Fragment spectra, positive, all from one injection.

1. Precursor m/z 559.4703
TALL: 559.471 [C36H63O4+ (precursor)] | MEDIUM: 541.461 [C36H61O3+ (H2O lost)] | SHORT: 95.085 [C7H11+]	97.101 [C7H13+]	109.101 [C8H13+]	119.085 [C9H11+]	121.101 [C9H13+]	123.117 [C9H15+]	133.101 [C10H13+]	135.117 [C10H15+]	149.132 [C11H17+]	161.132 [C12H17+]	175.148 [C13H19+]	277.216 [C18H29O2+]	279.231 [C18H31O2+]	291.231 [C19H31O2+]	293.247 [C19H33O2+]	305.247 [C20H33O2+]	307.263 [C20H35O2+]	319.263 [C21H35O2+]	333.278 [C22H37O2+]	375.326 [C25H43O2+]	389.341 [C26H45O2+]	403.356 [C27H47O2+]	411.327	415.357 [C28H47O2+]	417.372 [C28H49O2+]	431.388 [C29H51O2+]	433.331 [C27H45O4+]	447.346 [C28H47O4+]	461.362 [C29H49O4+ (C7H14 lost)]	463.378 [C29H51O4+ (C7H12 lost)]	475.378 [C30H51O4+ (C6H12 lost)]	489.394 [C31H53O4+ (C5H10 lost)]	513.467 [C35H61O2+ (CH2O2 lost)]	523.451 [C36H59O2+ (2 H2O lost)]
Annotation: Composition C36H63O4+; not identified further. Class: Fatty Acyls. tR 8.5 min.

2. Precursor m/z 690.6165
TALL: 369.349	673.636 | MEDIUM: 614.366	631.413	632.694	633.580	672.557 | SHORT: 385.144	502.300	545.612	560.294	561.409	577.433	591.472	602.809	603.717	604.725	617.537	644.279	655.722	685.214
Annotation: cholesteryl ester; CE 20:4; C47H76O2; [M+NH4]+. Double-bond position and branching are not determined. tR 28.4 min.

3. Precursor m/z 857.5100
TALL: 283.018 [C6H13NaO9P+] | MEDIUM: 575.502	597.484	857.515 [C43H79NaO13P+ (precursor)]
Annotation: Ion C43H79NaO13P+, likely [M+Na]+ of C43H79O13P; structure open. Class: Glycerophospholipids. tR 15.2 min.

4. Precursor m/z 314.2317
TALL: 255.158 [C14H23O4+ (C3H9N lost)] | MEDIUM: 85.084	153.139	297.169
Annotation: Composition C17H32NO4+; not identified further. tR 3.1 min.

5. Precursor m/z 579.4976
TALL: 97.101 [C7H13+]	121.101 [C9H13+]	125.096 [C8H13O+]	139.112 [C9H15O+]	171.101 [C9H15O3+]	185.117 [C10H17O3+]	561.486 [C36H65O4+ (H2O lost)] | MEDIUM: 93.070 [C7H9+]	95.085 [C7H11+]	97.064 [C6H9O+]	107.085 [C8H11+]	109.101 [C8H13+]	111.117 [C8H15+]	123.117 [C9H15+]	133.101 [C10H13+]	135.080 [C9H11O+]	135.117 [C10H15+]	143.107 [C8H15O2+]	147.117 [C11H15+]	149.132 [C11H17+]	151.112 [C10H15O+]	153.091 [C9H13O2+]	161.132 [C12H17+]	163.148 [C12H19+]	165.127 [C11H17O+]	167.106 [C10H15O2+]	175.148 [C13H19+]	179.143 [C12H19O+]	189.112 [C9H17O4+]	203.128 [C10H19O4+]	245.226 [C18H29+]	263.237 [C18H31O+]	391.392 [C27H51O+]	525.466 [C36H61O2+ (3 H2O lost)]	543.475 [C36H63O3+ (2 H2O lost)]	579.503 [C36H67O5+ (precursor)]
Annotation: The ion is best explained as C36H67O5+. tR 10.2 min.

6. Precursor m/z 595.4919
TALL: 95.085 [C7H11+]	97.101 [C7H13+]	109.101 [C8H13+]	111.117 [C8H15+]	121.101 [C9H13+]	123.041	123.117 [C9H15+]	125.096 [C8H13O+]	137.132 [C10H17+]	139.112 [C9H15O+]	171.101 [C9H15O3+]	185.116 [C10H17O3+]	279.231 [C18H31O2+]	316.201	391.356 [C26H47O2+]	405.371 [C27H49O2+]	435.345 [C27H47O4+]	445.368	541.463 [C36H61O3+ (3 H2O lost)]	559.472 [C36H63O4+ (2 H2O lost)]	577.480 [C36H65O5+ (H2O lost)] | MEDIUM: 133.101 [C10H13+]	135.116 [C10H15+]	147.117 [C11H15+]	149.133 [C11H17+]	161.132 [C12H17+]	163.148 [C12H19+]	175.148 [C13H19+]	245.226 [C18H29+]	263.237 [C18H31O+]	291.229	403.356 [C27H47O2+]	417.339	427.355	429.370	463.378 [C29H51O4+]
Annotation: Composition C36H67O6+; not identified further. This ion alone may not settle the call. tR 8.6 min.

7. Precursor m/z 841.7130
TALL: 184.074 [C5H15NO4P+]	781.741	823.790 | MEDIUM: 780.745	782.734
Annotation: [M+H]+ of SM 44:2;O2, C49H97N2O6P (rule-based lipid annotation). tR 24.4 min.

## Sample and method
Organism: Homo sapiens
MS platform: LTQ Velos ETD
Run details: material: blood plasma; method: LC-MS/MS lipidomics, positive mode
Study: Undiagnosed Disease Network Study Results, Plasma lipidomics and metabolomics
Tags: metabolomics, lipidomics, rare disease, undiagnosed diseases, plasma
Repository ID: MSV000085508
